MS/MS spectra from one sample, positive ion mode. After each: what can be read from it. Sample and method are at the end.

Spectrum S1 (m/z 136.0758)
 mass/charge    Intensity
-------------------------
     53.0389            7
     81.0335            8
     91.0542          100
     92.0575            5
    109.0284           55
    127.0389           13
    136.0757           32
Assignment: Composition C8H10NO+; not identified further. RT 1.6 min.
Peak assignments: 136.0757 = C8H10NO+ (precursor); 91.0542 = C7H7+; 81.0335 = C5H5O+; 53.0389 = C4H5+

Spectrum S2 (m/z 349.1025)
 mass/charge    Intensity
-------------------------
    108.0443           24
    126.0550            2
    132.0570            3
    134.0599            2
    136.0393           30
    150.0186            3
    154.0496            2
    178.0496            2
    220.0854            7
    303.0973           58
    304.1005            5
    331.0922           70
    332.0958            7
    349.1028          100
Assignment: Composition C16H17N2O7+; not identified further. RT 1.6 min.
Peak assignments: 349.1028 = C16H17N2O7+ (precursor); 331.0922 = C16H15N2O6+; 303.0973 = C15H15N2O5+; 150.0186 = C7H4NO3+; 136.0393 = C7H6NO2+; 108.0443 = C6H6NO+

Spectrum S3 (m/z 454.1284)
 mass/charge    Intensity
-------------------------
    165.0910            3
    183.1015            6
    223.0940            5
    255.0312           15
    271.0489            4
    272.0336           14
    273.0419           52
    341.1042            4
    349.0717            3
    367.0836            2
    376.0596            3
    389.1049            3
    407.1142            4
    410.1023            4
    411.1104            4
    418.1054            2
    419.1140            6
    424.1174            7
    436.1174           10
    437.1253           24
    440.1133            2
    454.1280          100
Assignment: The ion is best explained as C27H20NO6+. RT 1.6 min.
Peak assignments: 454.1280 = C27H20NO6+ (precursor); 440.1133 = C26H18NO6+; 437.1253 = C27H19NO5+•; 436.1174 = C27H18NO5+; 424.1174 = C26H18NO5+; 419.1140 = C27H17NO4+•; 410.1023 = C25H16NO5+; 349.0717 = C20H13O6+

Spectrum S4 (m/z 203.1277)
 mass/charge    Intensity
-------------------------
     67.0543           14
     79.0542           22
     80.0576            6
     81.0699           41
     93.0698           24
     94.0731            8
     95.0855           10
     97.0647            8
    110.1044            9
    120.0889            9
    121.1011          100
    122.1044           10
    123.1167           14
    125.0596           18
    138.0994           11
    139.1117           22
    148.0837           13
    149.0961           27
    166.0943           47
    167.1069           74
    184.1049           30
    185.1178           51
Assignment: Likely formula C10H18O4 ([M+H]+, ion C10H19O4+). RT 1.8 min.
Peak assignments: 185.1178 = C10H17O3+; 167.1069 = C10H15O2+; 149.0961 = C10H13O+; 139.1117 = C9H15O+; 125.0596 = C7H9O2+; 123.1167 = C9H15+; 97.0647 = C6H9O+; 95.0855 = C7H11+; 93.0698 = C7H9+; 81.0699 = C6H9+; 79.0542 = C6H7+; 67.0543 = C5H7+

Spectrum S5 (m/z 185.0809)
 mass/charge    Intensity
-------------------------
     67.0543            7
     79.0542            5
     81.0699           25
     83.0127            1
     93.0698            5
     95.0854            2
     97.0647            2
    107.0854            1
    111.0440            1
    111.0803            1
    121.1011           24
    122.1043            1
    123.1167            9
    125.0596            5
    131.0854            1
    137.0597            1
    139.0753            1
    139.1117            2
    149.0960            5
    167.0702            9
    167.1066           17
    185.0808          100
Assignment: Composition C9H13O4+; not identified further. RT 2.0 min.
Peak assignments: 185.0808 = C9H13O4+ (precursor); 167.0702 = C9H11O3+; 139.0753 = C8H11O2+; 125.0596 = C7H9O2+; 111.0803 = C7H11O+; 111.0440 = C6H7O2+; 97.0647 = C6H9O+; 95.0854 = C7H11+; 93.0698 = C7H9+; 83.0127 = C4H3O2+; 81.0699 = C6H9+; 79.0542 = C6H7+; 67.0543 = C5H7+

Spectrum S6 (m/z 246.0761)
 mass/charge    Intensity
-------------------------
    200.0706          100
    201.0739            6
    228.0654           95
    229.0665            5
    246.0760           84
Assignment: Likely formula C13H11NO4 ([M+H]+, ion C13H12NO4+). RT 2.1 min.
Peak assignments: 246.0760 = C13H12NO4+ (precursor); 228.0654 = C13H10NO3+; 200.0706 = C12H10NO2+

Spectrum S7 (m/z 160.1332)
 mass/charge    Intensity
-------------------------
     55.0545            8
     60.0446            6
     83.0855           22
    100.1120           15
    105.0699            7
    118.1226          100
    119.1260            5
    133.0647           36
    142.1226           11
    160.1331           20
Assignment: Composition C8H18NO2+; not identified further. RT 2.1 min.
Peak assignments: 160.1331 = C8H18NO2+ (precursor); 142.1226 = C8H16NO+; 118.1226 = C6H16NO+; 100.1120 = C6H14N+; 83.0855 = C6H11+; 60.0446 = C2H6NO+; 55.0545 = C4H7+

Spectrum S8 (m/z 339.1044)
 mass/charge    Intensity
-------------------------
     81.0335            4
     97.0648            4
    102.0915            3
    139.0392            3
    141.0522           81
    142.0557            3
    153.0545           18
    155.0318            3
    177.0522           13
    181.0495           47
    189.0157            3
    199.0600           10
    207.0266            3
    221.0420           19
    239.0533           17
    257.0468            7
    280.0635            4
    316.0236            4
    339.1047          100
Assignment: Composition C14H20NaO8+; not identified further. RT 2.1 min.
Peak assignments: 339.1047 = C14H20NaO8+ (precursor); 239.0533 = C9H12NaO6+; 221.0420 = C9H10NaO5+; 199.0600 = C9H11O5+; 189.0157 = C8H6NaO4+; 181.0495 = C9H9O4+; 177.0522 = C8H10NaO3+; 153.0545 = C8H9O3+; 141.0522 = C5H10NaO3+; 97.0648 = C6H9O+; 81.0335 = C5H5O+

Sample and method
Source: Alternaria
MS platform: Q Exactive
Run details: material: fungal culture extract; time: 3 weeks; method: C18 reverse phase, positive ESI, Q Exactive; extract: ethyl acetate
Title: Chemical and Genetic Fungal Diversity
